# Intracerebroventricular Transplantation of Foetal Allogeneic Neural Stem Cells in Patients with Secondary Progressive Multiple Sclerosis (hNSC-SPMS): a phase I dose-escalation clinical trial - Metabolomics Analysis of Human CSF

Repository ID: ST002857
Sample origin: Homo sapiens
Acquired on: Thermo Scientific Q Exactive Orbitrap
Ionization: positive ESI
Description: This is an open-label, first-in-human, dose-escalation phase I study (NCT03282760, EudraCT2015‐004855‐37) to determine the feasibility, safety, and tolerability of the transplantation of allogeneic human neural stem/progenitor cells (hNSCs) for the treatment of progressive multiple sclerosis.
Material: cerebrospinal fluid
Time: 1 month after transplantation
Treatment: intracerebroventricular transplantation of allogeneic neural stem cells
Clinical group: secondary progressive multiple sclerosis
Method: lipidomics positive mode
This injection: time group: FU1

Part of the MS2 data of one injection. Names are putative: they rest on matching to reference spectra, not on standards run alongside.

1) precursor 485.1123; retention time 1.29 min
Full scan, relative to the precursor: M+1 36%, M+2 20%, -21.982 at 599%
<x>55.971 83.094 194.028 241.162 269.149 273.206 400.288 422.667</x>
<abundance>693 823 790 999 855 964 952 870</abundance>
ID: No confident match or formula.

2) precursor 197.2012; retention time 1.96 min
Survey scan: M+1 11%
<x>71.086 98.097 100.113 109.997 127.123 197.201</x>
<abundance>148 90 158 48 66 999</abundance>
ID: Ion formula C12H25N2+; adduct and structure open. (p = 0.99)

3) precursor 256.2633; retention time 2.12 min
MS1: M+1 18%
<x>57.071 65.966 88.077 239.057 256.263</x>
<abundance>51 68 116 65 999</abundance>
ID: Ion formula C16H34NO+; adduct and structure open. (p = 0.90).
Candidates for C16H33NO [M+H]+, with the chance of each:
- 4-Dodecylmorpholine, CCCCCCCCCCCCN1CCOCC1: 47%
- something else: 53%

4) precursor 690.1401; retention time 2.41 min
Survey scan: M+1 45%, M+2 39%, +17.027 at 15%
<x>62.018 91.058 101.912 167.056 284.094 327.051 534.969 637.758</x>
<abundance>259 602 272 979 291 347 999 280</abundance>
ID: No annotation.

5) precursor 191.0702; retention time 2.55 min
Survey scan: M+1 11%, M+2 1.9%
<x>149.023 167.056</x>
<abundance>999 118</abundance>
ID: Ion formula C11H11O3+; adduct and structure open. (p = 0.99)

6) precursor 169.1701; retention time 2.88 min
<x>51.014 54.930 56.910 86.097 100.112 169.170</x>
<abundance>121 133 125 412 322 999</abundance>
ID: Fragment formulas: 100.112 C6H14N+, 86.097 C5H12N+. Ion formula C10H21N2+; adduct and structure open. (p = 0.95).
Candidates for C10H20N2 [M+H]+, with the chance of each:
- 2-N-but-2-ynylhexane-1,2-diamine, CC#CCNC(CN)CCCC: 37%
- 4-Piperidinopiperidine, C1CCN(C2CCNCC2)CC1: 9%
- N-butyl-N-methyl-2-(methylideneamino)but-3-en-1-amine, C=CC(CN(C)CCCC)N=C: 5%
- something else: 49%

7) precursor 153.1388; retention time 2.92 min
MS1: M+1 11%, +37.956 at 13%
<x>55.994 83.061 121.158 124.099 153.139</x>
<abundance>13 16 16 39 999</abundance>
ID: Ion formula C9H17N2+; adduct and structure open. (p = 0.96)

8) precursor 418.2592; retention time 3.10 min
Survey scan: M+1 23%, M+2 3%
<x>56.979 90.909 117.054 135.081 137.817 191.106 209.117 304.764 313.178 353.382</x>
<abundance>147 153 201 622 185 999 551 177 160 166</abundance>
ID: Assigned ions: 191.106 C12H15O2+, 135.081 C9H11O+. C24H36NO5+; most likely C24H32O5 as [M+NH4]+. No structure assigned. Likely class: Benzene and substituted derivatives. (p = 0.95).
Candidates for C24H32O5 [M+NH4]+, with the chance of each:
- CCCOCC(O)COc1ccc(C(C)(C)c2ccc(OCC3CO3)cc2)cc1: 27%
- CC(C)OCC(O)COc1ccc(C(C)(C)c2ccc(OCC3CO3)cc2)cc1 (in silico): 16%
- something else: 57%

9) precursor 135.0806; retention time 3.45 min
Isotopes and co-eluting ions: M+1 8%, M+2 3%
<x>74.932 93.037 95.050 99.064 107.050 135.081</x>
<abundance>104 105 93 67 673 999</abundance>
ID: Ion formula C9H11O+; adduct and structure open. (p = 0.99)

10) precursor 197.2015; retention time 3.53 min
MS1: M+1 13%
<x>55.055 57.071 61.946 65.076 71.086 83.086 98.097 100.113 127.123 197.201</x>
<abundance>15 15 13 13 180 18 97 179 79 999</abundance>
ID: Ion formula C12H25N2+; adduct and structure open. (p = 0.99)

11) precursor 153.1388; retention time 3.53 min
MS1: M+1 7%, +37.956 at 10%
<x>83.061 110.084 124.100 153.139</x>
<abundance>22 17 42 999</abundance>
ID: Ion formula C9H17N2+; adduct and structure open. (p = 1.00)

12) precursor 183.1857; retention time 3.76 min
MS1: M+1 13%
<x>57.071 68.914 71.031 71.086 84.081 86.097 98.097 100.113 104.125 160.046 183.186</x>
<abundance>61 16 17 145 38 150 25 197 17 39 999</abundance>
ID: Fragments: 100.113 C6H14N+, 98.097 C6H12N+, 86.097 C5H12N+, 84.081 C5H10N+, 71.086 C5H11+, 57.071 C4H9+. Ion formula C11H23N2+; adduct and structure open. (p = 0.99)

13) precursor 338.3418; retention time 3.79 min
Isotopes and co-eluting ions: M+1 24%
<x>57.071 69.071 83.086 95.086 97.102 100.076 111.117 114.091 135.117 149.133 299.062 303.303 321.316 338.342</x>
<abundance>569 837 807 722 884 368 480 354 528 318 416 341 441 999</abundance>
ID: Main product ions: 97.102 C7H13+, 69.071 C5H9+. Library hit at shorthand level: FA 22:1 amide | C22H43NO | [M+H]+. Double-bond position and branching are not determined. Compound class: fatty acid amide.

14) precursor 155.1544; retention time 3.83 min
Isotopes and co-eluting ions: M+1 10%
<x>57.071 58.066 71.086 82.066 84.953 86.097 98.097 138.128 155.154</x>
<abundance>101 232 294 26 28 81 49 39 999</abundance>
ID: C9H19N2+; most likely C9H18N2 as [M+H]+. No structure assigned. (p = 0.74)

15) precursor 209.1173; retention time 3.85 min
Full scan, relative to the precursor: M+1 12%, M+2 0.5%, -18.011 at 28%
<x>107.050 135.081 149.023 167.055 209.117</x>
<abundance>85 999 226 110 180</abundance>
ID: Ion formula C12H17O3+; adduct and structure open. May be an in-source fragment. (p = 0.99)

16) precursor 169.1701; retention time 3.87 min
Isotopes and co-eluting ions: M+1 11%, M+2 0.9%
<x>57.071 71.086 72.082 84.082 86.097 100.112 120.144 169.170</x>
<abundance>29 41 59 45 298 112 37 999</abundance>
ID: Ion formula C10H21N2+; adduct and structure open. (p = 0.99)

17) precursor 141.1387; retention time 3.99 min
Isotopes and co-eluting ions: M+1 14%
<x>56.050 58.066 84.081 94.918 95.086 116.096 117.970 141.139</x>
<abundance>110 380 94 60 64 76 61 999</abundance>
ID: Ion formula C8H17N2+; adduct and structure open. (p = 1.00)

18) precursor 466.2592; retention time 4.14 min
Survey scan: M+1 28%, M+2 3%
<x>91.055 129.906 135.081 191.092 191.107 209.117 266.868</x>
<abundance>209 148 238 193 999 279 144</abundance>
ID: Fragments: 209.117 C12H17O3+, 191.107 C12H15O2+, 191.092 C8H15O5+, 135.081 C9H11O+, 91.055 C7H7+. C28H36NO5+; most likely C28H32O5 as [M+NH4]+. No structure assigned. Likely class: Benzene and substituted derivatives. (p = 0.91).
Candidates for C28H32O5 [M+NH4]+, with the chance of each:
- CC(C)(c1ccc(OCC(O)COCc2ccccc2)cc1)c1ccc(OCC2CO2)cc1 (in silico): 19%
- something else: 81%

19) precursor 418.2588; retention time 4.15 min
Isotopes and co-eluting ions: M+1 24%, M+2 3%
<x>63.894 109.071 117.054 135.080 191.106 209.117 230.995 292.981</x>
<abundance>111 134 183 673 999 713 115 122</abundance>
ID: C24H36NO5+; most likely C24H32O5 as [M+NH4]+. No structure assigned. Likely class: Benzene and substituted derivatives. (p = 0.97).
Candidates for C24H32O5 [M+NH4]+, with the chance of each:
- CCCOCC(O)COc1ccc(C(C)(C)c2ccc(OCC3CO3)cc2)cc1: 27%
- CC(C)OCC(O)COc1ccc(C(C)(C)c2ccc(OCC3CO3)cc2)cc1 (in silico): 16%
- something else: 57%

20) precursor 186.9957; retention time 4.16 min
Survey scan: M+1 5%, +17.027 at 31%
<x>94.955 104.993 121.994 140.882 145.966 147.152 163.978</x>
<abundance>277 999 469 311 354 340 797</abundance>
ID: No annotation.

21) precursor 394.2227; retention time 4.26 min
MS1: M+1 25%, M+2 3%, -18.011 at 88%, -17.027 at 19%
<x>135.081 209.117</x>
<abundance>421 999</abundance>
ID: Fragment formulas: 209.117 C12H17O3+, 135.081 C9H11O+. Bisphenol A bis(2,3-dihydroxypropyl) ether, CC(C)(c1ccc(OCC(O)CO)cc1)c1ccc(OCC(O)CO)cc1; C21H28O6, [M+NH4]+. No standard was run. Likely class: Benzene and substituted derivatives. (p = 0.90).
Candidates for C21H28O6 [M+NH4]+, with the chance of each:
- Bisphenol A bis(2,3-dihydroxypropyl) ether, CC(C)(c1ccc(OCC(O)CO)cc1)c1ccc(OCC(O)CO)cc1: 90%
- something else: 10%

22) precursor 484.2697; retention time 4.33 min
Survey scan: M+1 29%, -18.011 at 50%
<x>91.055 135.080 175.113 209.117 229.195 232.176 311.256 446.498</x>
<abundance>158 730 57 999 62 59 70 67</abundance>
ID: Fragment formulas: 209.117 C12H17O3+, 135.080 C9H11O+. C28H38NO6+; most likely C28H34O6 as [M+NH4]+. No structure assigned. Likely class: Benzene and substituted derivatives. (p = 0.98).
Candidates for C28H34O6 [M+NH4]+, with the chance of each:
- CC(C)(c1ccc(OCC(O)CO)cc1)c1ccc(OCC(O)COCc2ccccc2)cc1 (in silico): 22%
- something else: 78%

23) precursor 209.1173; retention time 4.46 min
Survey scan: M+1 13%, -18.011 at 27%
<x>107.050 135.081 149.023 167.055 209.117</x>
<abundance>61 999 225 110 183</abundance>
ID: Ion formula C12H17O3+; adduct and structure open. May be an in-source fragment. (p = 0.99)

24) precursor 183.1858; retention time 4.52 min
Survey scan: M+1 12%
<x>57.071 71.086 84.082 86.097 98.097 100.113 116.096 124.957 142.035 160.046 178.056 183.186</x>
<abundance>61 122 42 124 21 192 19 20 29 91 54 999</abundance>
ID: Ion formula C11H23N2+; adduct and structure open. (p = 0.99)

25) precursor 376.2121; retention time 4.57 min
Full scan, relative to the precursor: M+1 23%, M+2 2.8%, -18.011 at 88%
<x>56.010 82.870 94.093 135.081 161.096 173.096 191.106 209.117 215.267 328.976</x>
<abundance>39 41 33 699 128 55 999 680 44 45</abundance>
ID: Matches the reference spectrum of Bisphenol A (2,3-dihydroxypropyl) glycidyl ether. Formula C21H26O5, ion [M+NH4]+, structure c1(C(C)(C)c2ccc(OCC(O)CO)cc2)ccc(OCC2CO2)cc1. Stereochemistry is not determined.

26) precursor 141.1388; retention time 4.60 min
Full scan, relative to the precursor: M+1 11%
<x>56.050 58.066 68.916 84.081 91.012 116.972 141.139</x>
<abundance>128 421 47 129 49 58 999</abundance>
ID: Ion formula C8H17N2+; adduct and structure open. (p = 1.00)

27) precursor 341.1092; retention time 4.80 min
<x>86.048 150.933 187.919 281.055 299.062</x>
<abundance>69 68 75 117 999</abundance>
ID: No confident match or formula.

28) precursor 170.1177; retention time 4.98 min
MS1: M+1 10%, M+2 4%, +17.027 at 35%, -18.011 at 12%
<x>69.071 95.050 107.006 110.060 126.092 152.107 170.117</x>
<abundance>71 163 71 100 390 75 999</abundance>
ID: Ion formula C9H16NO2+; adduct and structure open. (p = 1.00)
